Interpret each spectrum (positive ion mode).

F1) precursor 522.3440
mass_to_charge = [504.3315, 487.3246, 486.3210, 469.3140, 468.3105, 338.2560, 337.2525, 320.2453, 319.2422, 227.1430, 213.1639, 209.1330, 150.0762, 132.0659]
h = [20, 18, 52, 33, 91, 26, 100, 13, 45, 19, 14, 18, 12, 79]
assignment = ["", "", "C29H44NO5+ loss of 2 H2O", "", "C29H42NO4+ loss of 3 H2O", "", "", "", "", "C16H19O+", "C16H21+", "C16H17+", "", "C5H10NO3+"]
-> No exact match. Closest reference: Asp-CA, CC(CCC(=O)NC(CC(=O)O)C(=O)O)C1CCC2C3C(O)CC4CC(O)CCC4(C)C3CC(O)C12C ([M+H]+ 524.3218), shifted by -1.9793 (+CH2 -O). Formula C29H47NO7, [M+H]+. The formula is firmer than the structure. Elutes at 400 s.

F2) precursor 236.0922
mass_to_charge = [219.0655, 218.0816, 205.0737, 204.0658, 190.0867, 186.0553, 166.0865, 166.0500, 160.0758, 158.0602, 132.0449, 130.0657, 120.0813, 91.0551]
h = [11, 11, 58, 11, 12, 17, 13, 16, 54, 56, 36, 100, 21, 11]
assignment = ["C12H11O4+ loss of NH3", "C12H12NO3+ loss of H2O", "C11H11NO3+•", "C11H10NO3+ loss of CH4O", "C11H12NO2+ loss of CH2O2", "C11H8NO2+ loss of CH6O2", "C9H12NO2+ loss of C3H2O2", "C8H8NO3+ loss of C4H6O", "C10H10NO+ loss of C2H4O3", "C10H8NO+ loss of C2H6O3", "C8H6NO+ loss of C4H8O3", "C9H8N+ loss of C3H6O4", "C8H10N+ loss of C4H4O4", "C7H7+ loss of C5H7NO4"]
-> C12H14NO4+; most likely C12H13NO4 as [M+H]+. No structure assigned. Elutes at 383 s.

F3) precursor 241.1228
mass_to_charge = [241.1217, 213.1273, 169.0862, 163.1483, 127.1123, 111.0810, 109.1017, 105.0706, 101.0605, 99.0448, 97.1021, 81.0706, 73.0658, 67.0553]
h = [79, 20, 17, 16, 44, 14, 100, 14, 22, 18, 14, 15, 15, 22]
assignment = ["C16H17O2+ precursor", "C15H17O+ loss of CO", "", "", "", "C7H11O+ loss of C9H6O", "C8H13+ loss of C8H4O2", "C8H9+ loss of C8H8O2", "C5H9O2+ loss of C11H8", "C5H7O2+ loss of C11H10", "", "C6H9+ loss of C10H8O2", "C4H9O+ loss of C12H8O", "C5H7+ loss of C11H10O2"]
-> The ion is best explained as C16H17O2+. Elutes at 408 s.

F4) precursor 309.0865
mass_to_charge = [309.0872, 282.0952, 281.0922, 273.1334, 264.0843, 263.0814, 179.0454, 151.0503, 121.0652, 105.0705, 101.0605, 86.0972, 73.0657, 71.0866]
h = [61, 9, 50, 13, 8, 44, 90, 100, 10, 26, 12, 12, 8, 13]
assignment = ["C17H13N2O4+ precursor", "", "C16H13N2O3+ loss of CO", "", "", "C16H11N2O2+ loss of CH2O2", "C8H7N2O3+ loss of C9H6O", "C7H7N2O2+ loss of C10H6O2", "", "", "", "", "", ""]
-> Ion formula probably C17H13N2O4+. Elutes at 378 s.

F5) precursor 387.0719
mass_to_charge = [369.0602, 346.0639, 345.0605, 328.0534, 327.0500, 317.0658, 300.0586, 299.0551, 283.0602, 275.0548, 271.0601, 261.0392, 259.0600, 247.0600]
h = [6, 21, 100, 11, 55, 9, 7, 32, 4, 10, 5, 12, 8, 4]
assignment = ["C19H13O8+ loss of H2O", "", "C17H13O8+ loss of C2H2O", "", "C17H11O7+ loss of C2H4O2", "C16H13O7+ loss of C3H2O2", "", "C16H11O6+ loss of C3H4O3", "C16H11O5+ loss of C3H4O4", "C14H11O6+ loss of C5H4O3", "C15H11O5+ loss of C4H4O4", "C13H9O6+ loss of C6H6O3", "C14H11O5+ loss of C5H4O4", ""]
-> Ion formula probably C19H15O9+. Elutes at 407 s.

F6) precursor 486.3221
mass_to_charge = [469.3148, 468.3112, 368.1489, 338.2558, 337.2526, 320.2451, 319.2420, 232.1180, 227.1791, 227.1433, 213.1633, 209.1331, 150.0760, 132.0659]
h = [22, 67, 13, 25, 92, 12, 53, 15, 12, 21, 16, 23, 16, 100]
assignment = ["", "C29H42NO4+ loss of H2O", "", "", "C24H33O+ loss of C5H11NO4", "", "C24H31+ loss of C5H13NO5", "", "C17H23+", "C16H19O+", "C16H21+", "C16H17+", "", "C5H10NO3+"]
-> Level 3: related to the [M+H-2H2O]+ ion of Ser-CA, CC(CCC(=O)NC(CO)C(=O)O)C1CCC2C3C(O)CC4CC(O)CCC4(C)C3CC(O)C12C, with +C2H2 (+26.0157 Da). That gives C29H44NO5+. Reads as C2H2 more (two carbons and a double bond). The scaffold is a hypothesis. Co-elutes with F1, which gives this ion as a fragment: possibly formed in the source. Elutes at 401 s.

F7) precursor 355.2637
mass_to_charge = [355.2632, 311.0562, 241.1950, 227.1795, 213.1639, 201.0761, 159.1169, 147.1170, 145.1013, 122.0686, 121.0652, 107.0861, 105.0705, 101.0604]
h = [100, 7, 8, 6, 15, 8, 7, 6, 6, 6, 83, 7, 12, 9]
assignment = ["C24H35O2+ precursor", "", "C18H25+ loss of C6H10O2", "C17H23+ loss of C7H12O2", "C16H21+ loss of C8H14O2", "", "C12H15+ loss of C12H20O2", "C11H15+", "C11H13+", "", "C8H9O+", "C8H11+", "C8H9+", "C5H9O2+"]
-> Ion formula C24H35O2+; adduct and structure open. Class: Steroids and steroid derivatives. Elutes at 409 s.

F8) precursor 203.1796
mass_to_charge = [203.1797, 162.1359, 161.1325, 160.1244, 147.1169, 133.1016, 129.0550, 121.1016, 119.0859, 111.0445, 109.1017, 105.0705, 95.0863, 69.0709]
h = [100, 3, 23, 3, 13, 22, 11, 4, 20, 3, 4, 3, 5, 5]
assignment = ["C15H23+ precursor", "", "C12H17+ loss of C3H6", "C12H16+•", "C11H15+ loss of C4H8", "C10H13+ loss of C5H10", "", "C9H13+ loss of C6H10", "C9H11+ loss of C6H12", "", "C8H13+ loss of C7H10", "C8H9+ loss of C7H14", "C7H11+ loss of C8H12", "C5H9+ loss of C10H14"]
-> Ion formula C15H23+; adduct and structure open. Elutes at 410 s.

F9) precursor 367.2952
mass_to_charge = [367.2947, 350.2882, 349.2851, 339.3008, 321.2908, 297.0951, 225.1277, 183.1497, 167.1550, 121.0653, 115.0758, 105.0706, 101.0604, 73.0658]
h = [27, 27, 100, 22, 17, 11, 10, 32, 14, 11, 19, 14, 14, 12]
assignment = ["C21H39N2O3+ precursor", "", "C21H37N2O2+ loss of H2O", "C20H39N2O2+ loss of CO", "C20H37N2O+ loss of CH2O2", "", "", "C10H19N2O+ loss of C11H20O2", "C10H19N2+", "C8H9O+", "C6H11O2+", "C8H9+", "C5H9O2+", "C4H9O+"]
-> Ion formula probably C21H39N2O3+. Elutes at 378 s.

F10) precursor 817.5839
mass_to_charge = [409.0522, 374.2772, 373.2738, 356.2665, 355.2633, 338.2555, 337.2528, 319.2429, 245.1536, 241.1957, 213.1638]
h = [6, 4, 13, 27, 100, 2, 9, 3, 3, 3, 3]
assignment = ["", "", "C24H37O3+", "", "C24H35O2+", "", "C24H33O+", "", "", "", ""]
-> Ion formula C48H81O10+; adduct and structure open. Class: Steroids and steroid derivatives. Elutes at 410 s.
Possible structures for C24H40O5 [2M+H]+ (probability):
cholic acid, CC(CCC(=O)O)C1CCC2C3C(O)CC4CC(O)CCC4(C)C3CC(O)C12C: 30%
not listed: 70%

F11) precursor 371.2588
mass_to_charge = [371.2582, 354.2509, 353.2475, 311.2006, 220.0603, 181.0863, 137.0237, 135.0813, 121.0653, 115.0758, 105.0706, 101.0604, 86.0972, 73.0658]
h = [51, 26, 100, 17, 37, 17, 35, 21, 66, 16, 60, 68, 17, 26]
assignment = ["C24H35O3+ precursor", "", "C24H33O2+ loss of H2O", "C21H27O2+ loss of C3H8O", "", "C10H13O3+ loss of C14H22", "C7H5O3+", "C9H11O+", "C8H9O+", "C6H11O2+", "C8H9+", "C5H9O2+", "", "C4H9O+"]
-> The ion is best explained as C24H35O3+. Elutes at 391 s.

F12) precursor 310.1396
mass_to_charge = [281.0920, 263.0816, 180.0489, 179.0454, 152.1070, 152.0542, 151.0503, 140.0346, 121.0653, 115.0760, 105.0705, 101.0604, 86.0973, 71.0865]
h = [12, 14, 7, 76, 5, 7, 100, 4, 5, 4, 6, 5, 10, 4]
assignment = ["", "", "", "C8H7N2O3+ loss of C6H13NO2", "C9H14NO+ loss of C5H6N2O4", "", "C7H7N2O2+ loss of C7H13NO3", "", "C8H9O+ loss of C6H11N3O4", "", "C8H9+", "C5H9O2+", "C5H12N+", ""]
-> C14H20N3O5+; most likely C14H19N3O5 as [M+H]+. No structure assigned. Class: Carboxylic acids and derivatives. Elutes at 379 s.

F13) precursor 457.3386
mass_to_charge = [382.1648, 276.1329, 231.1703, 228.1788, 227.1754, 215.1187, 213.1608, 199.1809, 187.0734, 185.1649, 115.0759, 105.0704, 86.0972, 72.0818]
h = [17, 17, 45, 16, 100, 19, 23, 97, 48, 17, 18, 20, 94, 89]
assignment = ["", "", "C11H23N2O3+", "", "C12H23N2O2+", "C13H15N2O+", "C11H21N2O2+", "C11H23N2O+", "", "C10H21N2O+", "C6H11O2+", "C8H9+", "C5H12N+", "C4H10N+"]
-> C23H45N4O5+; most likely C23H44N4O5 as [M+H]+. No structure assigned. Elutes at 380 s.

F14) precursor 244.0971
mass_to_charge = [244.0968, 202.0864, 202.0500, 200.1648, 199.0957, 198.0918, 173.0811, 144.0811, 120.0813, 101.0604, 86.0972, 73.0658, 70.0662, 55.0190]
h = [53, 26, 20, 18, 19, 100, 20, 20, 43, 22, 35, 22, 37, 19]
assignment = ["C14H14NO3+ precursor", "C12H12NO2+ loss of C2H2O", "C11H8NO3+ loss of C3H6", "", "", "C13H12NO+ loss of CH2O2", "", "C10H10N+ loss of C4H4O3", "C8H10N+ loss of C6H4O3", "C5H9O2+ loss of C9H5NO", "", "C4H9O+ loss of C10H5NO2", "C4H8N+ loss of C10H6O3", "C3H3O+ loss of C11H11NO2"]
-> Ion formula probably C14H14NO3+. Elutes at 412 s.

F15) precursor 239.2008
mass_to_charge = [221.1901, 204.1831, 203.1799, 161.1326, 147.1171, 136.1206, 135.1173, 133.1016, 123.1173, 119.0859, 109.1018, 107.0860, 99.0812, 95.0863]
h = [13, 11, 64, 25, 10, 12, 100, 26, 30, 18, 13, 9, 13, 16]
assignment = ["C15H25O+ loss of H2O", "", "C15H23+ loss of 2 H2O", "C12H17+ loss of C3H10O2", "", "", "C10H15+ loss of C5H12O2", "", "C9H15+ loss of C6H12O2", "C9H11+ loss of C6H16O2", "C8H13+ loss of C7H14O2", "C8H11+ loss of C7H16O2", "C6H11O+ loss of C9H16O", "C7H11+ loss of C8H16O2"]
-> C15H27O2+; most likely C15H26O2 as [M+H]+. No structure assigned. Elutes at 411 s.
Possible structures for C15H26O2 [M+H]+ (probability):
Bisabolol oxide A, CC1=CCC(C2(C)CCC(O)C(C)(C)O2)CC1: 22%
Bisabolol oxide B, CC1=CCC(C2(C)CCC(C(C)(C)O)O2)CC1: 7%
Armillariol A, CC1=CCC(C(C)=CCC(O)C(C)(C)O)CC1: 5%
not listed: 66%

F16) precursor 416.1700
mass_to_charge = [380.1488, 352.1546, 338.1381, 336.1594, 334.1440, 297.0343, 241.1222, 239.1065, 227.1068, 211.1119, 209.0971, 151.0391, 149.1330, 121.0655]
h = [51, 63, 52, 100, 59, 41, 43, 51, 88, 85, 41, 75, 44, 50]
assignment = ["C22H22NO5+ loss of 2 H2O", "C21H22NO4+ loss of CH2O2 + H2O", "C20H20NO4+ loss of C2H6O3", "C21H22NO3+ loss of CH4O4", "C21H20NO3+ loss of CH6O4", "", "C16H17O2+ loss of C6H9NO5", "C16H15O2+ loss of C6H11NO5", "C15H15O2+ loss of C7H11NO5", "C15H15O+", "C15H13O+", "C8H7O3+", "C11H17+", "C8H9O+"]
-> C22H26NO7+; most likely C22H25NO7 as [M+H]+. No structure assigned. Class: Prenol lipids. Elutes at 386 s.
Possible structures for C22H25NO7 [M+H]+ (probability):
CC(C=CC=C(C)C(=O)C12OC1C(O)(CCO)NC2=O)=CC(C)=CC1=CCOC1=O: 50%
not listed: 50%

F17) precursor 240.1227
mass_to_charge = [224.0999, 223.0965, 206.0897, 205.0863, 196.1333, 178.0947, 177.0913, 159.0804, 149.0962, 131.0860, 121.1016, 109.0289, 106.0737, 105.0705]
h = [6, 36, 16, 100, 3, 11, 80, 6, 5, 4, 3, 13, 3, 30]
assignment = ["", "C12H15O4+ loss of NH3", "", "C12H13O3+ loss of H2O + NH3", "", "", "C11H13O2+ loss of CH5NO2", "C11H11O+ loss of CH7NO3", "C10H13O+ loss of C2H5NO3", "", "", "C6H5O2+ loss of C6H13NO2", "", "C8H9+ loss of C4H9NO4"]
-> C12H18NO4+; most likely C12H14O4 as [M+NH4]+. No structure assigned. Elutes at 378 s.

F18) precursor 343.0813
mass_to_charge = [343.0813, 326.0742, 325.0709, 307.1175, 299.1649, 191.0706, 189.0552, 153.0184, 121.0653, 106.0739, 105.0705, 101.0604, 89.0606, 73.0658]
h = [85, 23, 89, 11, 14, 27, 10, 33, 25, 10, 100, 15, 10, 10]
assignment = ["C18H15O7+ precursor", "", "C18H13O6+ loss of H2O", "", "", "C11H11O3+ loss of C7H4O4", "C11H9O3+ loss of C7H6O4", "C7H5O4+ loss of C11H10O3", "C8H9O+", "", "C8H9+", "", "", ""]
-> Precursor ion composition C18H15O7+; no structure assigned. Elutes at 380 s.

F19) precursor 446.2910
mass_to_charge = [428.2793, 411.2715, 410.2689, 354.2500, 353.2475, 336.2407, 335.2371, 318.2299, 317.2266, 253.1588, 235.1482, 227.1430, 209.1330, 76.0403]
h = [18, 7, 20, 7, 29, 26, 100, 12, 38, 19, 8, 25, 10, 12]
assignment = ["C26H38NO4+ loss of H2O", "", "C26H36NO3+ loss of 2 H2O", "", "C24H33O2+ loss of C2H7NO3", "", "C24H31O+ loss of C2H9NO4", "", "C24H29+ loss of C2H11NO5", "C18H21O+ loss of C8H19NO4", "C18H19+", "C16H19O+", "C16H17+", "C2H6NO2+"]
-> Ion formula C26H40NO5+; adduct and structure open. Elutes at 384 s.

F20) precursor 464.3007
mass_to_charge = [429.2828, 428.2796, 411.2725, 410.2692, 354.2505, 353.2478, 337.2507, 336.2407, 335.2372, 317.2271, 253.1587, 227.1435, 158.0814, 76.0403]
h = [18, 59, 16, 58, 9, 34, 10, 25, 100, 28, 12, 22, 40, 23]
assignment = ["", "C26H38NO4+ loss of 2 H2O", "", "C26H36NO3+ loss of 3 H2O", "", "C24H33O2+ loss of C2H9NO4", "", "", "C24H31O+ loss of C2H11NO5", "C24H29+ loss of C2H13NO6", "C18H21O+", "C16H19O+", "C7H12NO3+", "C2H6NO2+"]
-> C26H42NO6+; most likely C26H41NO6 as [M+H]+. No structure assigned. Class: Steroids and steroid derivatives. Elutes at 414 s.
Possible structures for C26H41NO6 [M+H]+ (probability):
7-oxo-glycodeoxycholate, CC(CCC(=O)NCC(=O)O)C1CCC2C3C(=O)CC4CC(O)CCC4(C)C3CC(O)C12C: 51%
not listed: 49%

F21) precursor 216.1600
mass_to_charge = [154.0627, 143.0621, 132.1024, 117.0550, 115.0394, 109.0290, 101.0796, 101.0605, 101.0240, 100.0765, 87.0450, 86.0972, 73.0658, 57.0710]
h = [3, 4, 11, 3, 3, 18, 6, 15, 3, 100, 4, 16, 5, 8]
assignment = ["", "", "C6H14NO2+ loss of C5H8O", "", "", "", "", "C5H9O2+ loss of C6H13NO", "", "C5H10NO+ loss of C6H12O2", "", "C5H12N+ loss of C6H10O3", "", "C4H9+ loss of C7H13NO3"]
-> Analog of C10:0 N-Acyl 5-aminovaleric acid (CCCCCCCCCC(=O)NCCCCC(=O)O); mass difference -56.0626, -C4H8. Formula C11H21NO3, [M+H]+. The link is tentative. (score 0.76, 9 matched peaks). Elutes at 392 s.

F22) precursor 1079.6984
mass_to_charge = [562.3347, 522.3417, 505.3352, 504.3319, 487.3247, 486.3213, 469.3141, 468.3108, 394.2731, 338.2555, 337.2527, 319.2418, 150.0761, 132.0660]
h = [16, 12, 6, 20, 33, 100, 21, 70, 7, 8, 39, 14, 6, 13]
assignment = ["", "", "", "C29H46NO6+", "", "C29H44NO5+", "", "C29H42NO4+", "", "", "C24H33O+", "C24H31+", "C5H12NO4+", "C5H10NO3+"]
-> Ion formula C58H99N2O16+; adduct and structure open. Elutes at 403 s.
Possible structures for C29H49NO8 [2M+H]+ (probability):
CC(CCC(=O)NCC(=O)OCC(O)CO)C1CCC2C3C(O)CC4CC(O)CCC4(C)C3CC(O)C12C (in silico): 10%
not listed: 90%

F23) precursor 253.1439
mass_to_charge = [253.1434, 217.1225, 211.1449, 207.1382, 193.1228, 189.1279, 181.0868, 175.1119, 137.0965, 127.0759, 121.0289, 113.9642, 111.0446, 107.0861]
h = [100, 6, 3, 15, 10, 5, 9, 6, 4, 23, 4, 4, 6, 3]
assignment = ["C14H21O4+ precursor", "C14H17O2+ loss of 2 H2O", "", "C13H19O2+ loss of CH2O2", "C12H17O2+ loss of C2H4O2", "C13H17O+ loss of CH2O2 + H2O", "C10H13O3+ loss of C4H8O", "C12H15O+ loss of C2H6O3", "C9H13O+ loss of C5H8O3", "C7H11O2+ loss of C7H10O2", "C7H5O2+ loss of C7H16O2", "", "C6H7O2+ loss of C8H14O2", "C8H11+ loss of C6H10O4"]
-> The ion is best explained as C14H21O4+. Elutes at 390 s.

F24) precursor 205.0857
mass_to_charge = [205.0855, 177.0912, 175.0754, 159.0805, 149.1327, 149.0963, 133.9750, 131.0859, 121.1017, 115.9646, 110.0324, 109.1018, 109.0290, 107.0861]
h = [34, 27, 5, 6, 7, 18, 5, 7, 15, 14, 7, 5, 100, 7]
assignment = ["C12H13O3+ precursor", "C11H13O2+ loss of CO", "C11H11O2+ loss of CH2O", "C11H11O+ loss of CH2O2", "", "C10H13O+ loss of C2O2", "", "C10H11+ loss of C2H2O3", "C9H13+ loss of C3O3", "", "", "", "C6H5O2+ loss of C6H8O", "C8H11+ loss of C4H2O3"]
-> Ion formula probably C12H13O3+. Elutes at 379 s.

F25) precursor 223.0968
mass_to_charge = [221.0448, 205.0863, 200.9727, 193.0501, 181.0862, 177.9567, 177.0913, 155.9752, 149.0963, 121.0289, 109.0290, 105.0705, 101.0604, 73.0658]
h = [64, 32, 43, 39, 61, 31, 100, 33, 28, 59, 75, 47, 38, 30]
assignment = ["", "C12H13O3+ loss of H2O", "", "C10H9O4+ loss of C2H6", "C10H13O3+ loss of C2H2O", "", "C11H13O2+ loss of CH2O2", "", "C10H13O+ loss of C2H2O3", "C7H5O2+ loss of C5H10O2", "C6H5O2+ loss of C6H10O2", "C8H9+ loss of C4H6O4", "C5H9O2+ loss of C7H6O2", "C4H9O+ loss of C8H6O3"]
-> C12H15O4+; most likely C12H14O4 as [M+H]+. No structure assigned. Elutes at 384 s.

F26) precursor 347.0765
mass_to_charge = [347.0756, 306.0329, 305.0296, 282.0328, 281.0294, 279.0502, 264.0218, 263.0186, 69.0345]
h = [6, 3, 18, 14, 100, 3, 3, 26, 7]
assignment = ["C17H15O8+ precursor", "", "C14H9O8+ loss of C3H6", "", "C12H9O8+ loss of C5H6", "", "", "C12H7O7+ loss of C5H8O", "C4H5O+"]
-> Level 4: C17H15O8+. Elutes at 388 s.

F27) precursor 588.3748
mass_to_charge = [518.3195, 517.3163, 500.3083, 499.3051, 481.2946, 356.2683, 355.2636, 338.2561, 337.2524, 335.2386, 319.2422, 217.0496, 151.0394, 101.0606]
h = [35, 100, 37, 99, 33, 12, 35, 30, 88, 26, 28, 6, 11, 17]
assignment = ["", "C30H45O7+ loss of H9NO3", "", "C30H43O6+ loss of H11NO4", "", "", "", "", "", "", "C24H31+", "C12H9O4+", "C8H7O3+", "C5H9O2+"]
-> Ion formula C30H54NO10+; adduct and structure open. Elutes at 405 s.

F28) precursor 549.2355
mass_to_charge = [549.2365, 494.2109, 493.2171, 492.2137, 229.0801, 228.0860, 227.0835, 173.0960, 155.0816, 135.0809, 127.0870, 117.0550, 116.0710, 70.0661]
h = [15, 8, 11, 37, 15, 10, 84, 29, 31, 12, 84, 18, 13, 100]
assignment = ["C32H32F3N2O3+ precursor", "", "", "C30H29F3NO2+ loss of C2H3NO", "", "", "", "C12H13O+", "C7H11N2O2+", "C9H11O+", "C6H11N2O+", "C5H9O3+", "C5H10NO2+", "C4H8N+"]
-> Best formula C32H31F3N2O3 as [M+H]+; not identified further. Elutes at 402 s.

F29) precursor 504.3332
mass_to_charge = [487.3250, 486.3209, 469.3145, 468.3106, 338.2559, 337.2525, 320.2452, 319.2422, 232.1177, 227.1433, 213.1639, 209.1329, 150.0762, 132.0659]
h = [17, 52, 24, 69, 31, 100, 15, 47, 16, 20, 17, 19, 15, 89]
assignment = ["", "C29H44NO5+ loss of H2O", "", "C29H42NO4+ loss of 2 H2O", "", "C24H33O+ loss of C5H13NO5", "", "", "", "C16H19O+", "C16H21+", "C16H17+", "", "C5H10NO3+"]
-> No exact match. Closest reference: Ser-CA, CC(CCC(=O)NC(CO)C(=O)O)C1CCC2C3C(O)CC4CC(O)CCC4(C)C3CC(O)C12C ([M+H-H2O]+ 478.3163), shifted by +26.0157 (+C2H2). Ion formula C29H46NO6+. Likely change: C2H2 more (two carbons and a double bond). The formula is firmer than the structure. Elutes at 401 s.

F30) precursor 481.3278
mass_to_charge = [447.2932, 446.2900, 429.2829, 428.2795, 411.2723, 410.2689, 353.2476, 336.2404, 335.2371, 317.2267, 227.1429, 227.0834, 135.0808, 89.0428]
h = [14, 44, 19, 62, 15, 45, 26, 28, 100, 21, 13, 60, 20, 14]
assignment = ["", "C26H40NO5+ loss of H2O + NH3", "", "C26H38NO4+ loss of 2 H2O + NH3", "", "C26H36NO3+ loss of H9NO3", "C24H33O2+ loss of C2H12N2O4", "", "C24H31O+ loss of C2H14N2O5", "C24H29+ loss of C2H16N2O6", "C16H19O+", "C13H11N2O2+", "C9H11O+", ""]
-> C26H45N2O6+; most likely C26H41NO6 as [M+NH4]+. No structure assigned. Class: Steroids and steroid derivatives. Elutes at 385 s.
Possible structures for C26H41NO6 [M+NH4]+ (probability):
7-oxo-glycodeoxycholate, CC(CCC(=O)NCC(=O)O)C1CCC2C3C(=O)CC4CC(O)CCC4(C)C3CC(O)C12C: 60%
not listed: 40%

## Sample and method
Organism: Fusarium fujikuroi
Instrument: Q Exactive
Run details: medium: low-nitrogen ICI medium (6 mM NH4NO3); treatment: unconditioned medium control; material: culture extract
Title: Fusarium
Repository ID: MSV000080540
